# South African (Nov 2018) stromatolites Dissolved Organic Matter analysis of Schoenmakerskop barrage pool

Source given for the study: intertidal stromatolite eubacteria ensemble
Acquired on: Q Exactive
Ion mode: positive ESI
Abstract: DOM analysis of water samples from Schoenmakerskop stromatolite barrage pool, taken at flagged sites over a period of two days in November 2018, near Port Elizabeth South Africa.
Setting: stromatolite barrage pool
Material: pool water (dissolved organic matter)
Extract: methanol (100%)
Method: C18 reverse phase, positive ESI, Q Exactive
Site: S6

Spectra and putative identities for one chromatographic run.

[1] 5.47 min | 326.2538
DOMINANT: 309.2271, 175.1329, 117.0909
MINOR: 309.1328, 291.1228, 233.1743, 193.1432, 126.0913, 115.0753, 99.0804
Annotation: Likely formula C15H32O6 ([M+NH4]+, ion C15H36NO6+).
Assigned peaks: m/z 99.0804 C6H11O+; m/z 115.0753 C6H11O2+; m/z 117.0909 C6H13O2+; m/z 175.1329 C9H19O3+; m/z 193.1432 C9H21O4+; m/z 233.1743 C12H25O4+ (loss of C3H11NO2); m/z 309.2271 C15H33O6+ (loss of NH3)

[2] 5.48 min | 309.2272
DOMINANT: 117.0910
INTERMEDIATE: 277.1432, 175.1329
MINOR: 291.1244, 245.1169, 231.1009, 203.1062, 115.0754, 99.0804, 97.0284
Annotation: Likely formula C15H32O6 ([M+H]+, ion C15H33O6+).
Assigned peaks: m/z 97.0284 C5H5O2+; m/z 99.0804 C6H11O+; m/z 115.0754 C6H11O2+; m/z 117.0910 C6H13O2+; m/z 175.1329 C9H19O3+

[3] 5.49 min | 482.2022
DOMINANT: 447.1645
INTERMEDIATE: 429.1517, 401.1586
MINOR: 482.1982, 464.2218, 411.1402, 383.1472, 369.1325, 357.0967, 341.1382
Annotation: Likely formula C23H28O10 ([M+NH4]+, ion C23H32NO10+).
Assigned peaks: m/z 341.1382 C20H21O5+; m/z 369.1325 C21H21O6+; m/z 401.1586 C22H25O7+ (loss of CH7NO3); m/z 447.1645 C23H27O9+ (loss of H2O + NH3); m/z 482.1982 precursor

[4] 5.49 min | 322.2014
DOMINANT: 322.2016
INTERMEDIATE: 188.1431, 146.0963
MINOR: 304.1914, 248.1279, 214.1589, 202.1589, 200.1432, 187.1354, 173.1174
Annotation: The ion is C18H28NO4+.
Assigned peaks: m/z 146.0963 C10H12N+; m/z 173.1174 C9H17O3+; m/z 187.1354 C13H17N+•; m/z 188.1431 C13H18N+; m/z 200.1432 C14H18N+; m/z 202.1589 C14H20N+; m/z 214.1589 C15H20N+; m/z 248.1279 C14H18NO3+ (loss of C4H10O); m/z 304.1914 C18H26NO3+ (loss of H2O); m/z 322.2016 precursor

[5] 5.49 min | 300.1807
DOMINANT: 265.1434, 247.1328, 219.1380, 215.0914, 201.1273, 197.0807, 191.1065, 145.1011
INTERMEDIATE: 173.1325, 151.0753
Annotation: The ion is C15H26NO5+.
Assigned peaks: m/z 145.1011 C11H13+; m/z 151.0753 C9H11O2+; m/z 173.1325 C13H17+; m/z 191.1065 C12H15O2+; m/z 197.0807 C10H13O4+; m/z 201.1273 C14H17O+ (loss of CH9NO4); m/z 215.0914 C10H15O5+ (loss of C5H11N); m/z 219.1380 C14H19O2+ (loss of CH7NO3); m/z 247.1328 C15H19O3+ (loss of 2 H2O + NH3); m/z 265.1434 C15H21O4+ (loss of H2O + NH3)

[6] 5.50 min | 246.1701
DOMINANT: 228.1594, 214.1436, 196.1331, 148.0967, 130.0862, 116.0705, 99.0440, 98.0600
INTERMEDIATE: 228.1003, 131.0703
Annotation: The ion is C12H24NO4+.
Assigned peaks: m/z 98.0600 C5H8NO+; m/z 99.0440 C5H7O2+; m/z 116.0705 C5H10NO2+; m/z 130.0862 C6H12NO2+; m/z 131.0703 C6H11O3+; m/z 148.0967 C6H14NO3+ (loss of C6H10O); m/z 196.1331 C11H18NO2+ (loss of CH6O2); m/z 214.1436 C11H20NO3+ (loss of CH4O); m/z 228.1594 C12H22NO3+ (loss of H2O)

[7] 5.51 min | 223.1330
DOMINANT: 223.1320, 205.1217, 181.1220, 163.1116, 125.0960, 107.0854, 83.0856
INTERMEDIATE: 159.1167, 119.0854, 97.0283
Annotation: The ion is C13H19O3+.
Assigned peaks: m/z 83.0856 C6H11+; m/z 97.0283 C5H5O2+; m/z 107.0854 C8H11+; m/z 119.0854 C9H11+; m/z 125.0960 C8H13O+ (loss of C5H6O2); m/z 159.1167 C12H15+ (loss of CH2O2 + H2O); m/z 163.1116 C11H15O+ (loss of C2H4O2); m/z 181.1220 C11H17O2+ (loss of C2H2O); m/z 205.1217 C13H17O2+ (loss of H2O); m/z 223.1320 precursor

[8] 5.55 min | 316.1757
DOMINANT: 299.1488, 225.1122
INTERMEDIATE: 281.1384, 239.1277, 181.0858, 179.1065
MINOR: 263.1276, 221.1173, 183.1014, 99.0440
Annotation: Likely formula C15H22O6 ([M+NH4]+, ion C15H26NO6+).
Assigned peaks: m/z 99.0440 C5H7O2+; m/z 179.1065 C11H15O2+; m/z 181.0858 C10H13O3+; m/z 183.1014 C10H15O3+; m/z 221.1173 C13H17O3+ (loss of C2H9NO3); m/z 225.1122 C12H17O4+ (loss of C3H9NO2); m/z 239.1277 C13H19O4+ (loss of C2H7NO2); m/z 263.1276 C15H19O4+ (loss of 2 H2O + NH3); m/z 281.1384 C15H21O5+ (loss of H2O + NH3); m/z 299.1488 C15H23O6+ (loss of NH3)

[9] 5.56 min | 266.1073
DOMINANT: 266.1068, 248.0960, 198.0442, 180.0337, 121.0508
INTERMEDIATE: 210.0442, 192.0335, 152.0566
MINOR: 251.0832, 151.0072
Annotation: Likely formula C11H15N5OS ([M+H]+, ion C11H16N5OS+).
Ranked candidates for C11H15N5OS [M+H]+: 12% CC(C)=CCNc1nc(S(C)=O)nc2nc[nH]c12 (in silico); 88% other
Assigned peaks: m/z 121.0508 C5H5N4+; m/z 151.0072 C5H3N4S+; m/z 152.0566 C5H6N5O+; m/z 180.0337 C6H6N5S+ (loss of C5H10O); m/z 192.0335 C7H6N5S+ (loss of C4H10O); m/z 198.0442 C6H8N5OS+ (loss of C5H8); m/z 210.0442 C7H8N5OS+ (loss of C4H8); m/z 248.0960 C11H14N5S+ (loss of H2O); m/z 266.1068 precursor

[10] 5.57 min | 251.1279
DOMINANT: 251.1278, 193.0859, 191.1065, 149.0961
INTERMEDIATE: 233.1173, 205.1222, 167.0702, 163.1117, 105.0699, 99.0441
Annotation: The ion is C14H19O4+.
Assigned peaks: m/z 99.0441 C5H7O2+; m/z 105.0699 C8H9+; m/z 149.0961 C10H13O+; m/z 163.1117 C11H15O+ (loss of C3H4O3); m/z 167.0702 C9H11O3+ (loss of C5H8O); m/z 191.1065 C12H15O2+ (loss of C2H4O2); m/z 193.0859 C11H13O3+ (loss of C3H6O); m/z 205.1222 C13H17O2+ (loss of CH2O2); m/z 233.1173 C14H17O3+ (loss of H2O); m/z 251.1278 precursor

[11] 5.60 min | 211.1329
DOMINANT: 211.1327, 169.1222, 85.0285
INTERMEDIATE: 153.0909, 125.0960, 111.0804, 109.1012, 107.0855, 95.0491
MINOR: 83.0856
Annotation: The ion is C12H19O3+.
Assigned peaks: m/z 83.0856 C6H11+; m/z 85.0285 C4H5O2+; m/z 95.0491 C6H7O+; m/z 107.0855 C8H11+; m/z 109.1012 C8H13+; m/z 111.0804 C7H11O+; m/z 125.0960 C8H13O+ (loss of C4H6O2); m/z 153.0909 C9H13O2+ (loss of C3H6O); m/z 169.1222 C10H17O2+ (loss of C2H2O); m/z 211.1327 precursor

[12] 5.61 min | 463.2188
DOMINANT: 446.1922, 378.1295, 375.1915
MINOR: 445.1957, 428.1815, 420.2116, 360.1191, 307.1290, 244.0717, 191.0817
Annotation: The ion is C22H31N4O7+.
Assigned peaks: m/z 191.0817 C10H11N2O2+; m/z 307.1290 C15H19N2O5+; m/z 360.1191 C17H18N3O6+; m/z 375.1915 C20H27N2O5+ (loss of C2H4N2O2); m/z 378.1295 C17H20N3O7+ (loss of C5H11N); m/z 446.1922 C22H28N3O7+ (loss of NH3)

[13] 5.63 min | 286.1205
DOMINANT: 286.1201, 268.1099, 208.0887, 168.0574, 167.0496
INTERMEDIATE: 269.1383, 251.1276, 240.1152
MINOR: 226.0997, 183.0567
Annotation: Likely formula C14H20ClNO3 ([M+H]+, ion C14H21ClNO3+).
Assigned peaks: m/z 167.0496 C9H10ClN+•; m/z 168.0574 C9H11ClN+; m/z 183.0567 C10H12ClO+; m/z 208.0887 C12H15ClN+ (loss of C2H6O3); m/z 226.0997 C12H17ClNO+ (loss of C2H4O2); m/z 240.1152 C13H19ClNO+ (loss of CH2O2); m/z 268.1099 C14H19ClNO2+ (loss of H2O); m/z 286.1201 precursor

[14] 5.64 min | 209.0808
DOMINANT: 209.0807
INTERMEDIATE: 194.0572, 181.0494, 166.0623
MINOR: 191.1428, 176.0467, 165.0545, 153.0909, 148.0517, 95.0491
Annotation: The ion is C11H13O4+.
Assigned peaks: m/z 95.0491 C6H7O+; m/z 148.0517 C9H8O2+•; m/z 153.0909 C9H13O2+ (loss of C2O2); m/z 165.0545 C9H9O3+ (loss of C2H4O); m/z 166.0623 C9H10O3+•; m/z 176.0467 C10H8O3+•; m/z 181.0494 C9H9O4+ (loss of C2H4); m/z 194.0572 C10H10O4+•; m/z 209.0807 precursor

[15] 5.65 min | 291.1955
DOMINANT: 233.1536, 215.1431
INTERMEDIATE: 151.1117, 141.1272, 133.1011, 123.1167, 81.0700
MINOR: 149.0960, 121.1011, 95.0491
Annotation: The ion is C18H27O3+.
Assigned peaks: m/z 81.0700 C6H9+; m/z 95.0491 C6H7O+; m/z 123.1167 C9H15+; m/z 133.1011 C10H13+; m/z 141.1272 C9H17O+; m/z 149.0960 C10H13O+; m/z 151.1117 C10H15O+; m/z 215.1431 C15H19O+ (loss of C3H8O2); m/z 233.1536 C15H21O2+ (loss of C3H6O)

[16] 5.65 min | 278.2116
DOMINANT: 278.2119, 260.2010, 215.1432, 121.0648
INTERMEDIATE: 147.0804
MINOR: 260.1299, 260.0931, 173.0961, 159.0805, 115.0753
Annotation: Tentative: Venlafaxine (C17H27NO2, [M+H]+), COc1ccc(C(CN(C)C)C2(O)CCCCC2)cc1, or a close isomer.
Assigned peaks: m/z 121.0648 C8H9O+; m/z 147.0804 C10H11O+; m/z 215.1432 C15H19O+ (loss of C2H9NO); m/z 260.2010 C17H26NO+ (loss of H2O); m/z 278.2119 precursor

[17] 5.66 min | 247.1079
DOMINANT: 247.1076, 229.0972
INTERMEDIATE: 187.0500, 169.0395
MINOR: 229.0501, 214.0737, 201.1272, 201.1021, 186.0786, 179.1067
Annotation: Likely formula C13H14N2O3 ([M+H]+, ion C13H15N2O3+).
Assigned peaks: m/z 187.0500 C10H7N2O2+ (loss of C3H8O); m/z 201.1021 C12H13N2O+ (loss of CH2O2); m/z 229.0972 C13H13N2O2+ (loss of H2O); m/z 247.1076 precursor

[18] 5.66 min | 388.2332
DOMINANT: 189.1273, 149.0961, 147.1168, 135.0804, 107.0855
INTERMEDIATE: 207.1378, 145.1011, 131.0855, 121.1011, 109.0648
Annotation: Likely formula C19H30O7 ([M+NH4]+, ion C19H34NO7+).
Assigned peaks: m/z 107.0855 C8H11+; m/z 109.0648 C7H9O+; m/z 131.0855 C10H11+; m/z 145.1011 C11H13+; m/z 147.1168 C11H15+; m/z 149.0961 C10H13O+; m/z 189.1273 C13H17O+; m/z 207.1378 C13H19O2+

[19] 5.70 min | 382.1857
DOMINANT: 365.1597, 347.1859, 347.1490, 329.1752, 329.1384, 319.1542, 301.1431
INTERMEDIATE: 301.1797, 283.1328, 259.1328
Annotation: Likely formula C19H24O7 ([M+NH4]+, ion C19H28NO7+).
Assigned peaks: m/z 259.1328 C16H19O3+; m/z 283.1328 C18H19O3+ (loss of CH9NO4); m/z 301.1431 C18H21O4+ (loss of CH7NO3); m/z 319.1542 C18H23O5+ (loss of CH5NO2); m/z 329.1384 C19H21O5+ (loss of 2 H2O + NH3); m/z 347.1490 C19H23O6+ (loss of H2O + NH3); m/z 365.1597 C19H25O7+ (loss of NH3)

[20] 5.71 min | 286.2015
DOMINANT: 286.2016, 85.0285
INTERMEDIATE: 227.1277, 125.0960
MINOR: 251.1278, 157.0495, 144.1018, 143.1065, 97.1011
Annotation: The ion is C15H28NO4+.
Assigned peaks: m/z 85.0285 C4H5O2+; m/z 125.0960 C8H13O+; m/z 143.1065 C8H15O2+; m/z 157.0495 C7H9O4+; m/z 227.1277 C12H19O4+ (loss of C3H9N); m/z 286.2016 precursor

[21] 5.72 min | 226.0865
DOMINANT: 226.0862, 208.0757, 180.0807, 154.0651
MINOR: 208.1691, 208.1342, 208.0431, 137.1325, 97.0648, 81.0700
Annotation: The ion is C14H12NO2+.
Assigned peaks: m/z 154.0651 C11H8N+ (loss of C3H4O2); m/z 180.0807 C13H10N+ (loss of CH2O2); m/z 208.0757 C14H10NO+ (loss of H2O); m/z 226.0862 precursor

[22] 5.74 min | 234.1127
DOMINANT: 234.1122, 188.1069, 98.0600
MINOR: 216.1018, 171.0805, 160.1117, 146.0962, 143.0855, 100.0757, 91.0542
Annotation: Likely formula C13H15NO3 ([M+H]+, ion C13H16NO3+).
Ranked candidates for C13H15NO3 [M+H]+: 23% 2-(6-oxopiperidin-2-yl)-2-phenylacetic acid, O=C1CCCC(C(C(=O)O)c2ccccc2)N1; 77% other
Assigned peaks: m/z 98.0600 C5H8NO+; m/z 146.0962 C10H12N+ (loss of C3H4O3); m/z 160.1117 C11H14N+ (loss of C2H2O3); m/z 188.1069 C12H14NO+ (loss of CH2O2); m/z 216.1018 C13H14NO2+ (loss of H2O); m/z 234.1122 precursor

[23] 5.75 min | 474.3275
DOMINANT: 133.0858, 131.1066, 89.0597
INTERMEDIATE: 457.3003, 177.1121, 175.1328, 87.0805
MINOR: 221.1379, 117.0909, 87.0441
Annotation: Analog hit: undecaethylene glycol | OCCOCCOCCOCCOCCOCCOCCOCCOCCOCCOCCO | [M+NH4]+ | delta -46.0055 | -CH2O2. So [M+NH4]+ of C21H44O10. The link is tentative.
Assigned peaks: m/z 87.0441 C4H7O2+; m/z 87.0805 C5H11O+; m/z 89.0597 C4H9O2+; m/z 131.1066 C7H15O2+; m/z 133.0858 C6H13O3+; m/z 175.1328 C9H19O3+; m/z 177.1121 C8H17O4+; m/z 221.1379 C10H21O5+; m/z 457.3003 C21H45O10+ (loss of NH3)

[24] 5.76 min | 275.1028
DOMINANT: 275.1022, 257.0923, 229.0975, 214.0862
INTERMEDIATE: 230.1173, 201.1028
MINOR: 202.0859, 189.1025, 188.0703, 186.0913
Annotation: Likely formula C14H14N2O4 ([M+H]+, ion C14H15N2O4+).
Assigned peaks: m/z 186.0913 C12H12NO+ (loss of C2H3NO3); m/z 188.0703 C11H10NO2+ (loss of C3H5NO2); m/z 189.1025 C11H13N2O+ (loss of C3H2O3); m/z 201.1028 C12H13N2O+ (loss of C2H2O3); m/z 202.0859 C12H12NO2+ (loss of C2H3NO2); m/z 214.0862 C13H12NO2+ (loss of CH3NO2); m/z 229.0975 C13H13N2O2+ (loss of CH2O2); m/z 257.0923 C14H13N2O3+ (loss of H2O); m/z 275.1022 precursor

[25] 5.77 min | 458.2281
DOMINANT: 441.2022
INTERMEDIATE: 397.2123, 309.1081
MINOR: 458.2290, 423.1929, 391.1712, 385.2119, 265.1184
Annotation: Best ion formula, uncertain: C24H32N3O6+.
Assigned peaks: m/z 309.1081 C14H17N2O6+; m/z 397.2123 C23H29N2O4+ (loss of CH3NO2); m/z 441.2022 C24H29N2O6+ (loss of NH3); m/z 458.2290 precursor

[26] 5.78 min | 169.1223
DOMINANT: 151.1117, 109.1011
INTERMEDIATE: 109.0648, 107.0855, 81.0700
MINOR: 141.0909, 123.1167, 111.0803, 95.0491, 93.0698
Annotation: The ion is C10H17O2+.
Assigned peaks: m/z 81.0700 C6H9+ (loss of C4H8O2); m/z 93.0698 C7H9+ (loss of C3H8O2); m/z 95.0491 C6H7O+ (loss of C4H10O); m/z 107.0855 C8H11+ (loss of C2H6O2); m/z 109.0648 C7H9O+ (loss of C3H8O); m/z 109.1011 C8H13+ (loss of C2H4O2); m/z 111.0803 C7H11O+ (loss of C3H6O); m/z 123.1167 C9H15+ (loss of CH2O2); m/z 141.0909 C8H13O2+ (loss of C2H4); m/z 151.1117 C10H15O+ (loss of H2O)

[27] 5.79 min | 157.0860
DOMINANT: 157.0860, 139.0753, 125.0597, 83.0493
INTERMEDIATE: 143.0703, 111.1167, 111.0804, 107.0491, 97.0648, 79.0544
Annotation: Likely formula C8H12O3 ([M+H]+, ion C8H13O3+).
Ranked candidates for C8H12O3 [M+H]+: 15% COC1=CC(=O)OC(C)(C)C1 (in silico); 4% methyl 2-(5-methyloxolan-2-ylidene)acetate, COC(=O)C=C1CCC(C)O1; 81% other
Assigned peaks: m/z 79.0544 C6H7+ (loss of C2H6O3); m/z 83.0493 C5H7O+ (loss of C3H6O2); m/z 97.0648 C6H9O+ (loss of C2H4O2); m/z 107.0491 C7H7O+ (loss of CH6O2); m/z 111.0804 C7H11O+ (loss of CH2O2); m/z 125.0597 C7H9O2+ (loss of CH4O); m/z 139.0753 C8H11O2+ (loss of H2O); m/z 143.0703 C7H11O3+ (loss of CH2); m/z 157.0860 precursor

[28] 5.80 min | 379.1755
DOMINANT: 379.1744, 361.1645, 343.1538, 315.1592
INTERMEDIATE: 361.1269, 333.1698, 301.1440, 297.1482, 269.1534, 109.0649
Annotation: Likely formula C20H26O7 ([M+H]+, ion C20H27O7+).
Assigned peaks: m/z 109.0649 C7H9O+; m/z 269.1534 C18H21O2+; m/z 297.1482 C19H21O3+ (loss of CH6O4); m/z 301.1440 C18H21O4+ (loss of C2H6O3); m/z 315.1592 C19H23O4+ (loss of CH2O2 + H2O); m/z 333.1698 C19H25O5+ (loss of CH2O2); m/z 343.1538 C20H23O5+ (loss of 2 H2O); m/z 361.1645 C20H25O6+ (loss of H2O); m/z 379.1744 precursor

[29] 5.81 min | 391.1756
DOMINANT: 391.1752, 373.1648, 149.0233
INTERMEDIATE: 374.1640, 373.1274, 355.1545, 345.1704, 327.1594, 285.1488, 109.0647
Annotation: Likely formula C21H26O7 ([M+H]+, ion C21H27O7+).
Ranked candidates for C21H26O7 [M+H]+: 18% Salvinorin B, COC(=O)C1CC(O)C(=O)C2C1(C)CCC1C(=O)OC(c3ccoc3)CC12C; 82% other
Assigned peaks: m/z 109.0647 C7H9O+; m/z 149.0233 C8H5O3+; m/z 285.1488 C18H21O3+; m/z 327.1594 C20H23O4+ (loss of CH2O2 + H2O); m/z 345.1704 C20H25O5+ (loss of CH2O2); m/z 355.1545 C21H23O5+ (loss of 2 H2O); m/z 373.1648 C21H25O6+ (loss of H2O); m/z 391.1752 precursor

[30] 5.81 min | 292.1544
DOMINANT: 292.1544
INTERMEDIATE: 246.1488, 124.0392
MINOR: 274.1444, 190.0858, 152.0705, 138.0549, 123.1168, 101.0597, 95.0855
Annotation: Likely formula C16H21NO4 ([M+H]+, ion C16H22NO4+).
Assigned peaks: m/z 95.0855 C7H11+; m/z 101.0597 C5H9O2+; m/z 123.1168 C9H15+; m/z 124.0392 C6H6NO2+; m/z 138.0549 C7H8NO2+; m/z 152.0705 C8H10NO2+; m/z 190.0858 C11H12NO2+; m/z 246.1488 C15H20NO2+ (loss of CH2O2); m/z 274.1444 C16H20NO3+ (loss of H2O); m/z 292.1544 precursor
